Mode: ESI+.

Scan(spectrum_id="S1", z="1+", precursor_mz=216.1965, peaks=[(216.1964,1000,"C12H26NO2+ (precursor)"),(116.1073,463,"C6H14NO+ (loss of C6H12O)"),(76.0761,305,"C3H10NO+ (loss of C9H16O)"),(157.0262,49),(84.9600,26)])
Call: C12H26NO2+; most likely C12H25NO2 as [M+H]+. No structure assigned. Observed at 28 s.
Candidates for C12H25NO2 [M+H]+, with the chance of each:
30% 1-(2-hydroxypropyl)-2,2,6,6-tetramethylpiperidin-4-ol, CC(O)CN1C(C)(C)CC(O)CC1(C)C
8% 1-(3-hydroxypropyl)-2,2,6,6-tetramethylpiperidin-4-ol, CC1(C)CC(O)CC(C)(C)N1CCCO (in silico)
4% 1-(2-methoxyethyl)-2,2,6,6-tetramethylpiperidin-4-ol, COCCN1C(C)(C)CC(O)CC1(C)C
58% something else

Scan(spectrum_id="S2", z="1+", precursor_mz=178.1229, peaks=[(178.1230,1000,"C11H16NO+ (precursor)"),(119.0496,542,"C8H7O+ (loss of C3H9N)"),(58.0657,232,"C3H8N+ (loss of C8H8O)"),(91.0543,216,"C7H7+ (loss of C4H9NO)"),(50.0259,43)])
Call: Composition C11H16NO+; not identified further. Class: Benzene and substituted derivatives. Observed at 29 s.
Candidates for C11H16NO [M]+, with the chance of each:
18% (3-formylphenyl)methyl-trimethylazanium, C[N+](C)(C)Cc1cccc(C=O)c1
18% (2-formylphenyl)methyl-trimethylazanium, C[N+](C)(C)Cc1ccccc1C=O
16% trimethyl(phenacyl)azanium, C[N+](C)(C)CC(=O)c1ccccc1
4% (4-formylphenyl)methyl-trimethylazanium, C[N+](C)(C)Cc1ccc(C=O)cc1
44% something else

Scan(spectrum_id="S3", z="1+", precursor_mz=258.1703, peaks=[(258.1703,1000,"C13H24NO4+ (precursor)"),(58.0657,894,"C3H8N+"),(123.1171,349,"C9H15+ (loss of C4H9NO4)"),(81.0700,119,"C6H9+ (loss of C7H15NO4)"),(140.1434,40,"C9H18N+ (loss of C4H6O4)")])
Call: C13H24NO4+; most likely C13H23NO4 as [M+H]+. No structure assigned. Observed at 51 s.
Candidates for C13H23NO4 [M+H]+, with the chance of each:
39% 4-oxo-4-(2,2,6,6-tetramethylpiperidin-4-yl)oxybutanoic acid, CC1(C)CC(OC(=O)CCC(=O)O)CC(C)(C)N1
7% COC(=O)CC(=O)OC1CC(C)(C)NC(C)(C)C1
54% something else

Scan(spectrum_id="S4", z="1+", precursor_mz=346.2232, peaks=[(102.0915,1000,"C5H12NO+"),(346.2224,356,"C17H32NO6+ (precursor)"),(123.1168,174,"C9H15+"),(62.0606,64,"C2H8NO+")])
Call: Composition C17H32NO6+; not identified further. Observed at 64 s.

Scan(spectrum_id="S5", z="1+", precursor_mz=178.1230, peaks=[(178.1231,1000,"C11H16NO+ (precursor)"),(119.0495,482,"C8H7O+ (loss of C3H9N)"),(58.0658,90,"C3H8N+ (loss of C8H8O)"),(91.0545,78,"C7H7+ (loss of C4H9NO)"),(88.0218,49),(155.9759,49),(160.9035,46)])
Call: Composition C11H16NO+; not identified further. Observed at 111 s.
Candidates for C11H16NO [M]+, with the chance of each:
29% (3-formylphenyl)methyl-trimethylazanium, C[N+](C)(C)Cc1cccc(C=O)c1
27% (2-formylphenyl)methyl-trimethylazanium, C[N+](C)(C)Cc1ccccc1C=O
16% trimethyl(phenacyl)azanium, C[N+](C)(C)CC(=O)c1ccccc1
4% (4-formylphenyl)methyl-trimethylazanium, C[N+](C)(C)Cc1ccc(C=O)cc1
24% something else

Scan(spectrum_id="S6", z="1+", precursor_mz=272.1859, peaks=[(58.0657,1000,"C3H8N+"),(272.1858,820,"C14H26NO4+ (precursor)"),(123.1170,295,"C9H15+ (loss of C5H11NO4)"),(140.1434,88,"C9H18N+ (loss of C5H8O4)"),(81.0701,87,"C6H9+ (loss of C8H17NO4)"),(115.0389,64,"C5H7O3+ (loss of C9H19NO)"),(84.0810,49,"C5H10N+ (loss of C9H16O4)")])
Call: Composition C14H26NO4+; not identified further. Class: Fatty Acyls. Observed at 133 s.

Scan(spectrum_id="S7", z="1+", precursor_mz=186.0334, peaks=[(122.0714,1000,"C6H8N3+ (loss of O2S)"),(95.0605,772,"C5H7N2+ (loss of CHNO2S)"),(84.9600,369),(81.0450,156,"C4H5N2+ (loss of C2H3NO2S)"),(88.0221,117,"C3H6NS+ (loss of C3H2N2O2)"),(158.1476,83),(105.0447,80,"C6H5N2+ (loss of H3NO2S)")])
Call: Composition C6H8N3O2S+; not identified further. Observed at 144 s.

Scan(spectrum_id="S8", z="1+", precursor_mz=330.2279, peaks=[(116.1072,1000,"C6H14NO+"),(330.2278,377,"C17H32NO5+ (precursor)"),(123.1171,235,"C9H15+"),(76.0760,100,"C3H10NO+"),(81.0702,68,"C6H9+"),(115.0389,55,"C5H7O3+"),(84.0809,51,"C5H10N+")])
Call: C17H32NO5+; most likely C17H31NO5 as [M+H]+. No structure assigned. Class: Fatty Acyls. Observed at 155 s.
Candidates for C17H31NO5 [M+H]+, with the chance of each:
9% COCCN1C(C)(C)CC(OC(=O)CCCC(=O)O)CC1(C)C (in silico)
6% COCCN1C(C)(C)CC(OC(=O)CCC(=O)OC)CC1(C)C (in silico)
85% something else

Scan(spectrum_id="S9", z="1+", precursor_mz=416.2288, peaks=[(216.1235,1000,"C10H18NO4+"),(202.1075,646,"C9H16NO4+"),(123.1171,466,"C9H15+"),(416.2279,428,"C20H34NO8+ (precursor)"),(159.0658,268,"C7H11O4+"),(145.0498,128,"C6H9O4+"),(81.0703,106,"C6H9+"),(84.0811,100,"C5H10N+"),(115.0394,98,"C5H7O3+"),(102.0917,76,"C5H12NO+"),(89.0599,75,"C4H9O2+"),(99.0442,48,"C5H7O2+"),(176.0926,44,"C7H14NO4+")])
Call: C20H34NO8+; most likely C20H33NO8 as [M+H]+. No structure assigned. Observed at 159 s.

Scan(spectrum_id="S10", z="1+", precursor_mz=109.1014, peaks=[(109.1014,1000,"C8H13+ (precursor)"),(67.0547,869,"C5H7+ (loss of C3H6)"),(81.0702,325,"C6H9+ (loss of C2H4)"),(87.0042,114),(105.0034,63),(79.0546,61,"C6H7+ (loss of C2H6)"),(55.0548,54,"C4H7+ (loss of C4H6)"),(100.0246,42),(107.0858,41)])
Call: Composition C8H13+; not identified further. Observed at 161 s.

Scan(spectrum_id="S11", z="1+", precursor_mz=137.0964, peaks=[(109.0650,1000,"C7H9O+ (loss of C2H4)"),(137.0963,304,"C9H13O+ (precursor)"),(114.9711,107)])
Call: C9H13O+; most likely C9H12O as [M+H]+. No structure assigned. Observed at 168 s.
Candidates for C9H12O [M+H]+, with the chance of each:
11% 4-Methylphenetole, CCOc1ccc(C)cc1
6% 1-Ethoxy-2-methylbenzene, CCOc1ccccc1C
4% 1-ethoxy-3-methylbenzene, CCOc1cccc(C)c1
79% something else

Scan(spectrum_id="S12", z="1+", precursor_mz=196.1336, peaks=[(154.1230,1000,"C9H16NO+ (loss of C2H2O)"),(137.0964,406,"C9H13O+ (loss of C2H5NO)"),(109.0651,271,"C7H9O+ (loss of C4H9NO)"),(109.1015,106,"C8H13+ (loss of C3H5NO2)"),(136.1122,78,"C9H14N+ (loss of C2H4O2)"),(196.1347,72,"C11H18NO2+ (precursor)"),(155.1263,62),(60.0451,52,"C2H6NO+ (loss of C9H12O)")])
Call: Composition C11H18NO2+; not identified further. Observed at 170 s.

Scan(spectrum_id="S13", z="1+", precursor_mz=520.3337, peaks=[(89.0598,1000,"C4H9O2+ (*CCOCCO)"),(133.0856,479,"C6H13O3+ (*CCOCCOCCO)"),(177.1135,113,"C8H17O4+ (*CCOCCOCCOCCO)"),(224.8044,69),(295.2720,64),(153.8184,59),(69.0540,56),(195.1048,54)])
Call: undecaethylene glycol, OCCOCCOCCOCCOCCOCCOCCOCCOCCOCCOCCO; C22H46O12, [M+NH4]+. No standard was run. Class: Organooxygen compounds. Observed at 172 s.
Candidates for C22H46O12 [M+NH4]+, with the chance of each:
93% undecaethylene glycol, OCCOCCOCCOCCOCCOCCOCCOCCOCCOCCOCCO
7% something else

Scan(spectrum_id="S14", z="1+", precursor_mz=181.1338, peaks=[(83.0494,1000,"C5H7O+ (loss of C5H10N2)"),(72.0811,318,"C4H10N+ (loss of C6H7NO)"),(176.9812,298),(154.1228,214,"C9H16NO+ (loss of HCN)"),(55.0548,133,"C4H7+ (loss of C6H10N2O)"),(140.0688,133),(166.0782,128),(165.0699,55)])
Call: Composition C10H17N2O+; not identified further. Observed at 176 s.

Scan(spectrum_id="S15", z="1+", precursor_mz=100.0758, peaks=[(100.0759,1000,"C5H10NO+ (precursor)"),(55.0549,896,"C4H7+ (loss of CH3NO)"),(57.0705,677,"C4H9+ (loss of HNCO)"),(83.0495,643,"C5H7O+ (loss of NH3)"),(72.0812,55,"C4H10N+ (loss of CO)"),(59.0610,48),(56.0501,37,"C3H6N+ (loss of C2H4O)")])
Call: Composition C5H10NO+; not identified further. Observed at 199 s.

Scan(spectrum_id="S16", z="1+", precursor_mz=474.2708, peaks=[(260.1498,1000,"C12H22NO5+"),(123.1170,428,"C9H15+"),(474.2683,305,"C23H40NO9+ (precursor)"),(115.0393,156,"C5H7O3+"),(81.0702,133,"C6H9+"),(220.1181,74,"C9H18NO5+"),(84.0810,65,"C5H10N+"),(159.0655,64,"C7H11O4+"),(146.1181,61,"C7H16NO2+"),(128.1073,49,"C7H14NO+"),(428.1655,42)])
Call: C23H40NO9+; most likely C23H39NO9 as [M+H]+. No structure assigned. Class: Carboxylic acids and derivatives. Observed at 205 s.
Candidates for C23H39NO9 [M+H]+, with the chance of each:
22% COC(=O)CCC(=O)OCCOCCN1C(C)(C)CC(OC(=O)CCC(=O)OC)CC1(C)C (in silico)
78% something else

Scan(spectrum_id="S17", z="1+", precursor_mz=198.1493, peaks=[(91.0544,1000,"C7H7+ (loss of C4H13NO2)"),(174.9852,340),(74.0971,308,"C4H12N+ (loss of C7H8O2)"),(198.1497,188,"C11H20NO2+ (precursor)"),(135.1175,155,"C10H15+ (loss of CH5NO2)"),(152.1434,98,"C10H18N+ (loss of CH2O2)"),(100.0759,79,"C5H10NO+ (loss of C6H10O)"),(84.9599,66),(107.0863,44,"C8H11+ (loss of C3H9NO2)"),(69.0703,43,"C5H9+ (loss of C6H11NO2)"),(123.0961,43),(181.1025,42)])
Call: Composition C11H20NO2+; not identified further. Observed at 212 s.

Scan(spectrum_id="S18", z="1+", precursor_mz=313.0897, peaks=[(313.0898,1000,"C12H18NaO8+ (precursor)"),(181.0476,321,"C7H10NaO4+ (loss of C5H8O4)"),(155.0317,313,"C5H8NaO4+ (loss of C7H10O4)"),(159.0657,297,"C7H11O4+ (loss of C5H7NaO4)"),(99.0442,112,"C5H7O2+"),(174.8996,21),(80.9032,20)])
Call: C12H18NaO8+; most likely C12H18O8 as [M+Na]+. No structure assigned. Observed at 213 s.
Candidates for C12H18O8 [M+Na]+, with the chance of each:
17% COC(=O)CCC(=O)OCCOC(=O)CCC(=O)OC
11% 2-(2-acetyloxypropanoyloxy)ethyl 2-acetyloxypropanoate, CC(=O)OC(C)C(=O)OCCOC(=O)C(C)OC(C)=O
10% 2,3-diacetyloxypropyl 2-acetyloxypropanoate, CC(=O)OCC(COC(=O)C(C)OC(C)=O)OC(C)=O
9% 2-(3-acetyloxypropanoyloxy)ethyl 3-acetyloxypropanoate, CC(=O)OCCC(=O)OCCOC(=O)CCOC(C)=O
53% something else

Scan(spectrum_id="S19", z="1+", precursor_mz=311.0811, peaks=[(311.0809,1000,"C12H15N4O4S+ (precursor)"),(156.0771,962,"C6H10N3O2+ (loss of C6H5NO2S)"),(156.0117,805,"C6H6NO2S+ (loss of C6H9N3O2)"),(108.0446,478,"C6H6NO+"),(245.1036,203,"C12H13N4O2+ (loss of H2O2S)"),(218.0234,143,"C6H8N3O4S+ (loss of C6H7N)"),(68.0499,77),(92.0496,69,"C6H6N+"),(155.0692,66),(154.0614,47,"C6H8N3O2+ (loss of C6H7NO2S)"),(173.0588,39),(230.0802,39)])
Call: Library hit: Sulfadimethoxine; C12H14N4O4S; [M+H]+; COc1cc(NS(=O)(=O)c2ccc(N)cc2)nc(OC)n1. Alternative with the same formula: Sulfadoxine (COc1ncnc(NS(=O)(=O)c2ccc(N)cc2)c1OC). Compound class: Benzene and substituted derivatives. Observed at 216 s.

Scan(spectrum_id="S20", z="1+", precursor_mz=151.0757, peaks=[(107.0858,1000,"C8H11+ (loss of CO2)"),(128.0194,158),(91.0544,126,"C7H7+ (loss of C2H4O2)"),(151.0752,119,"C9H11O2+ (precursor)"),(105.0701,115,"C8H9+ (loss of CH2O2)"),(100.0245,80),(110.0715,70)])
Call: C9H11O2+; most likely C9H10O2 as [M+H]+. No structure assigned. Class: Benzene and substituted derivatives. Observed at 250 s.
Candidates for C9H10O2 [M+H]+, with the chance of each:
22% 3,4-Dimethylbenzoic acid, Cc1ccc(C(=O)O)cc1C
9% Hydrocinnamic acid, O=C(O)CCc1ccccc1
8% 3,5-dimethylbenzoic acid, Cc1cc(C)cc(C(=O)O)c1
7% 2,3-dimethylbenzoic acid, Cc1cccc(C(=O)O)c1C
5% 2,4-dimethylbenzoic acid, Cc1ccc(C(=O)O)c(C)c1
49% something else

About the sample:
Instrument: Q Exactive
Study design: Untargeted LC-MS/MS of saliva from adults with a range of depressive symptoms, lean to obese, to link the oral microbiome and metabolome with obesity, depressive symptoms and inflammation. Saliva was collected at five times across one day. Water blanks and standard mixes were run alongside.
Run type: blank
Project: SEED - Saliva Dataset
